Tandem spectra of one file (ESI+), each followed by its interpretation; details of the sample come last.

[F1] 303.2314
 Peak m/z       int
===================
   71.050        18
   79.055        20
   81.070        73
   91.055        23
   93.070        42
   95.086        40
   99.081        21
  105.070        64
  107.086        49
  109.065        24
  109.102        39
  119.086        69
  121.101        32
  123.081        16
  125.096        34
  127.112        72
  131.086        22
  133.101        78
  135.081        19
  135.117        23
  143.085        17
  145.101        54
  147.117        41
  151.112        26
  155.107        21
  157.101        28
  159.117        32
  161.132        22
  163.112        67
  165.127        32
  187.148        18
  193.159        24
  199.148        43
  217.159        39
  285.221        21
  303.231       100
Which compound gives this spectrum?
The ion is C20H31O2+. Estimated probability 1.00. Elutes at 599 s.
Assigned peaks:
303.231: C20H31O2+ precursor
217.159: C15H21O+
199.148: C15H19+
193.159: C13H21O+
187.148: C14H19+
165.127: C11H17O+
163.112: C11H15O+
161.132: C12H17+
159.117: C12H15+
157.101: C12H13+
155.107: C9H15O2+
151.112: C10H15O+
147.117: C11H15+
145.101: C11H13+
143.085: C11H11+
135.117: C10H15+
135.081: C9H11O+
133.101: C10H13+
131.086: C10H11+
127.112: C8H15O+
125.096: C8H13O+
123.081: C8H11O+
121.101: C9H13+
119.086: C9H11+
109.102: C8H13+
109.065: C7H9O+
107.086: C8H11+
105.070: C8H9+
99.081: C6H11O+
95.086: C7H11+
93.070: C7H9+
91.055: C7H7+
81.070: C6H9+
79.055: C6H7+
71.050: C4H7O+

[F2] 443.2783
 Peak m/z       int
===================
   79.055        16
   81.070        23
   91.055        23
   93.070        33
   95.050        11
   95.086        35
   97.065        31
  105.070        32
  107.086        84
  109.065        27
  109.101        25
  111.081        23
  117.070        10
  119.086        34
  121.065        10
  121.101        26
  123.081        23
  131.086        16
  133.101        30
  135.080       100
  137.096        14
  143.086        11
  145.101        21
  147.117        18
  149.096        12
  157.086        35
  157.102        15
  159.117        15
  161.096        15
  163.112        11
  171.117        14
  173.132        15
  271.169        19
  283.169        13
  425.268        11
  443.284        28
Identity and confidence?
The ion is C27H39O5+. Estimated probability 1.00. Elutes at 599 s.
Assigned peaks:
443.284: C27H39O5+ precursor
425.268: C27H37O4+
283.169: C19H23O2+
271.169: C18H23O2+
173.132: C13H17+
171.117: C13H15+
163.112: C11H15O+
161.096: C11H13O+
159.117: C12H15+
157.102: C12H13+
157.086: C8H13O3+
149.096: C10H13O+
147.117: C11H15+
145.101: C11H13+
143.086: C11H11+
137.096: C9H13O+
135.080: C9H11O+
133.101: C10H13+
131.086: C10H11+
123.081: C8H11O+
121.101: C9H13+
121.065: C8H9O+
119.086: C9H11+
117.070: C9H9+
111.081: C7H11O+
109.101: C8H13+
109.065: C7H9O+
107.086: C8H11+
105.070: C8H9+
97.065: C6H9O+
95.086: C7H11+
95.050: C6H7O+
93.070: C7H9+
91.055: C7H7+
81.070: C6H9+
79.055: C6H7+

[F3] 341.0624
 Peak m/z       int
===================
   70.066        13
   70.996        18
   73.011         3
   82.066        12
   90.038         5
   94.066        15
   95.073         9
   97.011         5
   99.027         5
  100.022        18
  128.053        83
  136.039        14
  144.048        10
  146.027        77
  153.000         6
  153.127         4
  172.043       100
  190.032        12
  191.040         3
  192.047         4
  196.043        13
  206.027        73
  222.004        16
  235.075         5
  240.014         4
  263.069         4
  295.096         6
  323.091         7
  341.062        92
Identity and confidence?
Likely formula C14H16N2O4S2 ([M+H]+, ion C14H17N2O4S2+). Estimated probability 0.97. Elutes at 599 s.
Assigned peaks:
341.062: C14H17N2O4S2+ precursor
222.004: C10H8NOS2+
206.027: C10H8NO2S+
196.043: C9H10NO2S+
190.032: C10H8NOS+
172.043: C7H10NO2S+
153.000: C7H5O2S+
146.027: C5H8NO2S+
144.048: C6H10NOS+
136.039: C7H6NO2+
128.053: C6H10NS+
100.022: C4H6NS+
99.027: C5H7S+
97.011: C5H5S+
94.066: C6H8N+
90.038: C3H8NS+
82.066: C5H8N+
70.996: C3H3S+
70.066: C4H8N+

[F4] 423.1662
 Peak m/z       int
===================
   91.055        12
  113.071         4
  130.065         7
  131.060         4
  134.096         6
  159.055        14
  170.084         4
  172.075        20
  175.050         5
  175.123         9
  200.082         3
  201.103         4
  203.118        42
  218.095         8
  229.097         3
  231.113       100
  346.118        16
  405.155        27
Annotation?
Likely formula C22H22N4O5 ([M+H]+, ion C22H23N4O5+). Estimated probability 1.00. Elutes at 599 s.
Structure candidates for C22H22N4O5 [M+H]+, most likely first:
Thaxtomin B, CN1C(=O)C(O)(Cc2ccccc2)N(C)C(=O)C1Cc1c[nH]c2cccc([N+](=O)[O-])c12 14%
not listed 86%
Assigned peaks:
405.155: C22H21N4O4+
346.118: C20H16N3O3+
231.113: C13H15N2O2+
203.118: C12H15N2O+
201.103: C12H13N2O+
175.123: C11H15N2+
175.050: C9H7N2O2+
172.075: C11H10NO+
159.055: C9H7N2O+
134.096: C9H12N+
131.060: C8H7N2+
130.065: C9H8N+
91.055: C7H7+

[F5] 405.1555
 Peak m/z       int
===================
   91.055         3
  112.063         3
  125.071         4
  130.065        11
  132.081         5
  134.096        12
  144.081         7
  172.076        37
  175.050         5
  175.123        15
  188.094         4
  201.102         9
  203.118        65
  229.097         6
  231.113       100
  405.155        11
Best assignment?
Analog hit: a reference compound | CN1C(=O)C(Cc2c[nH]c3cccc([N+](=O)[O-])c23)N(C)C(=O)C1=Cc1cccc(O)c1 | [M+H]+ | delta -15.9949 | -O. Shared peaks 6, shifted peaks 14. Ion C22H21N4O4+, neutral C22H20N4O4. Reads as one oxygen fewer (a deoxy form). Possibly an in-source product of F4. Elutes at 599 s.
Assigned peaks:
405.155: C22H21N4O4+ precursor
231.113: C13H15N2O2+
229.097: C13H13N2O2+
203.118: C12H15N2O+
201.102: C12H13N2O+
175.123: C11H15N2+
175.050: C9H7N2O2+
172.076: C11H10NO+
144.081: C10H10N+
134.096: C9H12N+
132.081: C9H10N+
130.065: C9H8N+
125.071: C6H9N2O+
91.055: C7H7+

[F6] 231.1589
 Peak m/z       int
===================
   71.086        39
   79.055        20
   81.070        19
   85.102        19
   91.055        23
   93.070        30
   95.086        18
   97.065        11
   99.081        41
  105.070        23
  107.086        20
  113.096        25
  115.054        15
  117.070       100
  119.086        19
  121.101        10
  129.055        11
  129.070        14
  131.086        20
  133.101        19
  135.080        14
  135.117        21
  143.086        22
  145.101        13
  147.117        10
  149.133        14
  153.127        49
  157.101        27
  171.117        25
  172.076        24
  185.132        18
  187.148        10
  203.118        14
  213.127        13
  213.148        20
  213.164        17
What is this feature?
Likely formula C12H22O4 ([M+H]+, ion C12H23O4+). Estimated probability 0.94. Elutes at 603 s.
Assigned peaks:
213.148: C12H21O3+
153.127: C10H17O+
149.133: C11H17+
147.117: C11H15+
145.101: C11H13+
143.086: C11H11+
135.117: C10H15+
135.080: C9H11O+
133.101: C10H13+
131.086: C10H11+
129.070: C10H9+
129.055: C6H9O3+
121.101: C9H13+
119.086: C9H11+
117.070: C9H9+
115.054: C9H7+
113.096: C7H13O+
107.086: C8H11+
105.070: C8H9+
99.081: C6H11O+
97.065: C6H9O+
95.086: C7H11+
93.070: C7H9+
91.055: C7H7+
85.102: C6H13+
81.070: C6H9+
79.055: C6H7+
71.086: C5H11+

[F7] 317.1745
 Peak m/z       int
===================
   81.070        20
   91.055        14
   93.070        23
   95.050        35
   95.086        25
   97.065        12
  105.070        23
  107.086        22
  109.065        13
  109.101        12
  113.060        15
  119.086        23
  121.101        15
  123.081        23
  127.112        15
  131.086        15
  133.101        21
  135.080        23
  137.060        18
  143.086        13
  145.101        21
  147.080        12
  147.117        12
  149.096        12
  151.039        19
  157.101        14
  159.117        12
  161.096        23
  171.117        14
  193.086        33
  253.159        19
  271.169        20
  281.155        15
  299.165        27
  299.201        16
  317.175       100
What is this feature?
The ion is C19H25O4+. Estimated probability 0.99. Elutes at 606 s.
Assigned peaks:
317.175: C19H25O4+ precursor
299.165: C19H23O3+
281.155: C19H21O2+
271.169: C18H23O2+
253.159: C18H21O+
193.086: C11H13O3+
171.117: C13H15+
161.096: C11H13O+
159.117: C12H15+
157.101: C12H13+
151.039: C8H7O3+
149.096: C10H13O+
147.117: C11H15+
147.080: C10H11O+
145.101: C11H13+
143.086: C11H11+
137.060: C8H9O2+
135.080: C9H11O+
133.101: C10H13+
131.086: C10H11+
127.112: C8H15O+
123.081: C8H11O+
121.101: C9H13+
119.086: C9H11+
113.060: C6H9O2+
109.101: C8H13+
109.065: C7H9O+
107.086: C8H11+
105.070: C8H9+
97.065: C6H9O+
95.086: C7H11+
95.050: C6H7O+
93.070: C7H9+
91.055: C7H7+
81.070: C6H9+

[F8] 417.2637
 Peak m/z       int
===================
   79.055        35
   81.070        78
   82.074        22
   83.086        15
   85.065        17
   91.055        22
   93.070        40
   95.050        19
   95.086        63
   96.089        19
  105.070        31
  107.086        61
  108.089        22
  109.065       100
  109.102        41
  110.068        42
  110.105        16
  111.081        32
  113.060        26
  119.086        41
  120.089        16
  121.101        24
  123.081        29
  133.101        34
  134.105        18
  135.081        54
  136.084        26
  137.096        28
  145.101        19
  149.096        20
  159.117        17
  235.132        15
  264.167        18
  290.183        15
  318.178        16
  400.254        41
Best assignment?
The ion is C25H37O5+. Estimated probability 0.99. Elutes at 606 s.
Assigned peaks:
159.117: C12H15+
149.096: C10H13O+
145.101: C11H13+
137.096: C9H13O+
135.081: C9H11O+
133.101: C10H13+
123.081: C8H11O+
121.101: C9H13+
119.086: C9H11+
113.060: C6H9O2+
111.081: C7H11O+
109.102: C8H13+
109.065: C7H9O+
107.086: C8H11+
105.070: C8H9+
95.086: C7H11+
95.050: C6H7O+
93.070: C7H9+
91.055: C7H7+
85.065: C5H9O+
83.086: C6H11+
81.070: C6H9+
79.055: C6H7+

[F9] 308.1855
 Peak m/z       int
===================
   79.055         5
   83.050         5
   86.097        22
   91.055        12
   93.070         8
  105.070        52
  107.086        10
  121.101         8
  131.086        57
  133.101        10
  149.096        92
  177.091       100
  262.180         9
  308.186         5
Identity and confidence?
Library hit: C-7-methyl substituted CFA-Ile; C17H25NO4; [M+H]+; CC(CC)C(NC(=O)C1=CC(C)CC2C(=O)CCC12)C(=O)O. A positional isomer or stereoisomer could give the same spectrum. Elutes at 615 s.
Assigned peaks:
308.186: C17H26NO4+ precursor
262.180: C16H24NO2+
177.091: C11H13O2+
149.096: C10H13O+
133.101: C10H13+
131.086: C10H11+
121.101: C9H13+
107.086: C8H11+
105.070: C8H9+
93.070: C7H9+
91.055: C7H7+
86.097: C5H12N+
83.050: C5H7O+
79.055: C6H7+

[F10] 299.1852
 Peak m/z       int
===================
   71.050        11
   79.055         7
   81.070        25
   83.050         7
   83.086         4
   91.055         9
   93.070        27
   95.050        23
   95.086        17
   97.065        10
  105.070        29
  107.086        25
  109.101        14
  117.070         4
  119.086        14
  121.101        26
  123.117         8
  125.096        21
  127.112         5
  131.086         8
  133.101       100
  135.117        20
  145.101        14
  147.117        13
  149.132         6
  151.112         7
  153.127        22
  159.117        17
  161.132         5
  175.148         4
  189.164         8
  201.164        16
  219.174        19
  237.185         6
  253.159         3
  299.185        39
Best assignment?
The ion is C16H27O5+. Estimated probability 0.99. Elutes at 616 s.
Assigned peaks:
299.185: C16H27O5+ precursor
237.185: C15H25O2+
219.174: C15H23O+
201.164: C15H21+
189.164: C14H21+
161.132: C12H17+
159.117: C12H15+
153.127: C10H17O+
151.112: C10H15O+
149.132: C11H17+
147.117: C11H15+
145.101: C11H13+
135.117: C10H15+
133.101: C10H13+
131.086: C10H11+
127.112: C8H15O+
125.096: C8H13O+
123.117: C9H15+
121.101: C9H13+
119.086: C9H11+
109.101: C8H13+
107.086: C8H11+
105.070: C8H9+
97.065: C6H9O+
95.086: C7H11+
95.050: C6H7O+
93.070: C7H9+
91.055: C7H7+
83.086: C6H11+
83.050: C5H7O+
81.070: C6H9+
79.055: C6H7+
71.050: C4H7O+

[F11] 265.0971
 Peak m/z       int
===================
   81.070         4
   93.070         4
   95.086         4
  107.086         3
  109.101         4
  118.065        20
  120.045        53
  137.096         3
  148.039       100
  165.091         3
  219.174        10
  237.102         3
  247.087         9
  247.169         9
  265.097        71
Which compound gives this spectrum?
Likely formula C16H12N2O2 ([M+H]+, ion C16H13N2O2+). Estimated probability 0.93. Elutes at 621 s.
Structure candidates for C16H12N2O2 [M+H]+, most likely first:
O=C1Nc2ccccc2C(=O)N2c3ccccc3CC12 45%
2-hydroxy-2-(1H-indol-3-yl)-1H-indol-3-one, O=C1c2ccccc2NC1(O)c1c[nH]c2ccccc12 4%
not listed 51%
Assigned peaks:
265.097: C16H13N2O2+ precursor
247.087: C16H11N2O+
148.039: C8H6NO2+
120.045: C7H6NO+
118.065: C8H8N+

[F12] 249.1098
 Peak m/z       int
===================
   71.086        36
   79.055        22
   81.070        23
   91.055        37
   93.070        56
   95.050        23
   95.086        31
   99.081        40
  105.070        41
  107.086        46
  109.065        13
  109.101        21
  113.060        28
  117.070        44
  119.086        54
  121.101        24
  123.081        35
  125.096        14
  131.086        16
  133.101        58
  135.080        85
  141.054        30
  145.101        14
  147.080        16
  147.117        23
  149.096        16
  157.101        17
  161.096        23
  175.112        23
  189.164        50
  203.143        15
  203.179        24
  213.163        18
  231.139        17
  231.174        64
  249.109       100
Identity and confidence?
The ion is C12H18NaO4+. Another ion of the same compound would help confirm this. Estimated probability 0.98. Elutes at 624 s.
Assigned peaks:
249.109: C12H18NaO4+ precursor
175.112: C12H15O+
161.096: C11H13O+
157.101: C12H13+
149.096: C10H13O+
147.117: C11H15+
147.080: C10H11O+
145.101: C11H13+
141.054: C7H9O3+
135.080: C9H11O+
133.101: C10H13+
131.086: C10H11+
125.096: C8H13O+
123.081: C8H11O+
121.101: C9H13+
119.086: C9H11+
117.070: C9H9+
113.060: C6H9O2+
109.101: C8H13+
109.065: C7H9O+
107.086: C8H11+
105.070: C8H9+
99.081: C6H11O+
95.086: C7H11+
95.050: C6H7O+
93.070: C7H9+
91.055: C7H7+
81.070: C6H9+
79.055: C6H7+
71.086: C5H11+

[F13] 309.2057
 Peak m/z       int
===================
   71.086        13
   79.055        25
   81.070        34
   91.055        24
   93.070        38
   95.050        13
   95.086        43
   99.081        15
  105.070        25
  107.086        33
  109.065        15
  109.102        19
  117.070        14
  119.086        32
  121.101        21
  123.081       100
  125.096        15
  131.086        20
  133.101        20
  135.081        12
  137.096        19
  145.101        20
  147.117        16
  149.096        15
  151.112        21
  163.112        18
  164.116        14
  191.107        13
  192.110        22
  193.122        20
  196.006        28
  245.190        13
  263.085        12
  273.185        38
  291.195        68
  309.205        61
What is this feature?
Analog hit: FA 18:2;O3 | [M+H-2H2O]+ | delta +15.9949 | +O. (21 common, 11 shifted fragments) Ion formula C18H29O4+. The formula is firmer than the structure. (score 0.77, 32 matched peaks). Elutes at 630 s.
Assigned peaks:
309.205: C18H29O4+ precursor
291.195: C18H27O3+
273.185: C18H25O2+
245.190: C17H25O+
163.112: C11H15O+
151.112: C10H15O+
149.096: C10H13O+
147.117: C11H15+
145.101: C11H13+
137.096: C9H13O+
135.081: C9H11O+
133.101: C10H13+
131.086: C10H11+
125.096: C8H13O+
123.081: C8H11O+
121.101: C9H13+
119.086: C9H11+
117.070: C9H9+
109.102: C8H13+
109.065: C7H9O+
107.086: C8H11+
105.070: C8H9+
99.081: C6H11O+
95.086: C7H11+
95.050: C6H7O+
93.070: C7H9+
91.055: C7H7+
81.070: C6H9+
79.055: C6H7+

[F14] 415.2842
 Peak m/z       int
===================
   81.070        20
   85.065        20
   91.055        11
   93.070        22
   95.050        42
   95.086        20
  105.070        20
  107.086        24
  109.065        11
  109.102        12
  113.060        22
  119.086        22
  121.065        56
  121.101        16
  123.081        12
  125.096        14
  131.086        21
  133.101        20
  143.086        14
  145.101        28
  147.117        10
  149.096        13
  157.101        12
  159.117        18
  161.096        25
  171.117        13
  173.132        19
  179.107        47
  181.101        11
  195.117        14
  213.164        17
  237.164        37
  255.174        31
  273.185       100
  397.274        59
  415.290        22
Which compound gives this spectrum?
The ion is C26H39O4+. Estimated probability 0.99. Elutes at 632 s.
Assigned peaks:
397.274: C26H37O3+
273.185: C18H25O2+
255.174: C18H23O+
237.164: C18H21+
213.164: C16H21+
195.117: C15H15+
181.101: C14H13+
179.107: C11H15O2+
173.132: C13H17+
171.117: C13H15+
161.096: C11H13O+
159.117: C12H15+
157.101: C12H13+
149.096: C10H13O+
147.117: C11H15+
145.101: C11H13+
143.086: C11H11+
133.101: C10H13+
131.086: C10H11+
125.096: C8H13O+
123.081: C8H11O+
121.101: C9H13+
121.065: C8H9O+
119.086: C9H11+
113.060: C6H9O2+
109.102: C8H13+
109.065: C7H9O+
107.086: C8H11+
105.070: C8H9+
95.086: C7H11+
95.050: C6H7O+
93.070: C7H9+
91.055: C7H7+
85.065: C5H9O+
81.070: C6H9+

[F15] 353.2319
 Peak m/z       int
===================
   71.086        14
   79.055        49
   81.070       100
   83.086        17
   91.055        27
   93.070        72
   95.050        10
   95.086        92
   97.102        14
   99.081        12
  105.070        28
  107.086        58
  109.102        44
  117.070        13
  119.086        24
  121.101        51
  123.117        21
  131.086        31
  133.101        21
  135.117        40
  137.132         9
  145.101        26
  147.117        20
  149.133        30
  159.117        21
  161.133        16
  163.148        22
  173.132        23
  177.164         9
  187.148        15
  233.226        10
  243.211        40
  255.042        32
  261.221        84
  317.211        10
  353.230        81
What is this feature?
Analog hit: Protolichesterinic acid | C=C1C(=O)OC(CCCCCCCCCCCCC)C1C(=O)O | [M+H]+ | delta +27.9949 | +CO. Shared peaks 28, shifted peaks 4. So [M+H]+ of C20H32O5. The scaffold is a hypothesis. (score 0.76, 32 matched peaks). Elutes at 636 s.
Assigned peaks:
353.230: C20H33O5+ precursor
317.211: C20H29O3+
261.221: C18H29O+
243.211: C18H27+
233.226: C17H29+
173.132: C13H17+
161.133: C12H17+
159.117: C12H15+
149.133: C11H17+
145.101: C11H13+
137.132: C10H17+
135.117: C10H15+
133.101: C10H13+
131.086: C10H11+
121.101: C9H13+
119.086: C9H11+
117.070: C9H9+
109.102: C8H13+
107.086: C8H11+
105.070: C8H9+
99.081: C6H11O+
97.102: C7H13+
95.086: C7H11+
95.050: C6H7O+
93.070: C7H9+
91.055: C7H7+
83.086: C6H11+
81.070: C6H9+
79.055: C6H7+
71.086: C5H11+

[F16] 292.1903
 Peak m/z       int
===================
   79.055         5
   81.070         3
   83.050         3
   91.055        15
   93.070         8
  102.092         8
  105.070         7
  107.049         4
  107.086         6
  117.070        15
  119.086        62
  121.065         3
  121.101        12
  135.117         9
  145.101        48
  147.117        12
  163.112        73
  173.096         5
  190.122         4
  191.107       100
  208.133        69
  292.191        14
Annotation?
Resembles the [M+H]+ spectrum of a known compound (CCC1CC2C(=O)CCC2C(C(=O)N=C(C(=O)O)C(C)CC)C1, m/z 322.2013); the precursor differs by -CH2O. (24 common, 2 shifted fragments) That gives C17H25NO3 ([M+H]+). Treat the relationship as a lead only. Elutes at 637 s.
Assigned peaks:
292.191: C17H26NO3+ precursor
191.107: C12H15O2+
173.096: C12H13O+
163.112: C11H15O+
147.117: C11H15+
145.101: C11H13+
135.117: C10H15+
121.101: C9H13+
121.065: C8H9O+
119.086: C9H11+
117.070: C9H9+
107.086: C8H11+
107.049: C7H7O+
105.070: C8H9+
102.092: C5H12NO+
93.070: C7H9+
91.055: C7H7+
83.050: C5H7O+
81.070: C6H9+
79.055: C6H7+

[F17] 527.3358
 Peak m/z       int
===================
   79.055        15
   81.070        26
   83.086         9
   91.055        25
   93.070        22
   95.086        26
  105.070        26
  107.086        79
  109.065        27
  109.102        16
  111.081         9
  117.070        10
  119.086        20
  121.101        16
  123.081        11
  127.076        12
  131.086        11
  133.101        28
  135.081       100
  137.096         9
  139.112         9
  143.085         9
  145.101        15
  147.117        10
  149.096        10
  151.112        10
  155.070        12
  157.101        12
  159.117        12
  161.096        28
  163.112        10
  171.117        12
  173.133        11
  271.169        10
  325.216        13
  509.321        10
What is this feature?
Best ion formula, uncertain: C32H47O6+. Estimated probability 0.82. Elutes at 638 s.
Assigned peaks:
271.169: C18H23O2+
173.133: C13H17+
171.117: C13H15+
163.112: C11H15O+
161.096: C11H13O+
159.117: C12H15+
157.101: C12H13+
155.070: C8H11O3+
151.112: C10H15O+
149.096: C10H13O+
147.117: C11H15+
145.101: C11H13+
143.085: C11H11+
139.112: C9H15O+
137.096: C9H13O+
135.081: C9H11O+
133.101: C10H13+
131.086: C10H11+
127.076: C7H11O2+
123.081: C8H11O+
121.101: C9H13+
119.086: C9H11+
117.070: C9H9+
111.081: C7H11O+
109.102: C8H13+
109.065: C7H9O+
107.086: C8H11+
105.070: C8H9+
95.086: C7H11+
93.070: C7H9+
91.055: C7H7+
83.086: C6H11+
81.070: C6H9+
79.055: C6H7+

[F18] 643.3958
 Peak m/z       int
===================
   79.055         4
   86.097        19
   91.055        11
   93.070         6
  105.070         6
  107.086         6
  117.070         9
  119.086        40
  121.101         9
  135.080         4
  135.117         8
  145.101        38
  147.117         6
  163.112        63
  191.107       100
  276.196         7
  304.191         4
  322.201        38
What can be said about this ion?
The ion is C36H55N2O8+. Estimated probability 0.97. Elutes at 640 s.
Structure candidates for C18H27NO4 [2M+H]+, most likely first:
CFA-L-isoleucine, CCC1C=C(C(=O)NC(C(=O)O)C(C)CC)C2CCC(=O)C2C1 18%
not listed 82%
Assigned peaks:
322.201: C18H28NO4+
304.191: C18H26NO3+
276.196: C17H26NO2+
191.107: C12H15O2+
163.112: C11H15O+
147.117: C11H15+
145.101: C11H13+
135.117: C10H15+
121.101: C9H13+
119.086: C9H11+
117.070: C9H9+
107.086: C8H11+
105.070: C8H9+
93.070: C7H9+
91.055: C7H7+
86.097: C5H12N+

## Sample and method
Sample origin: Streptomyces scabies
Acquired on: Q Exactive
Study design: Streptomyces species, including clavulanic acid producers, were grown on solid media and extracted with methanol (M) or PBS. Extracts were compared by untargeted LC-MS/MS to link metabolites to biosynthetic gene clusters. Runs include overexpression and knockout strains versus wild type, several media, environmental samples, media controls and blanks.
Sample metadata: medium: OBA; extract: methanol; genotype: wild type
Project: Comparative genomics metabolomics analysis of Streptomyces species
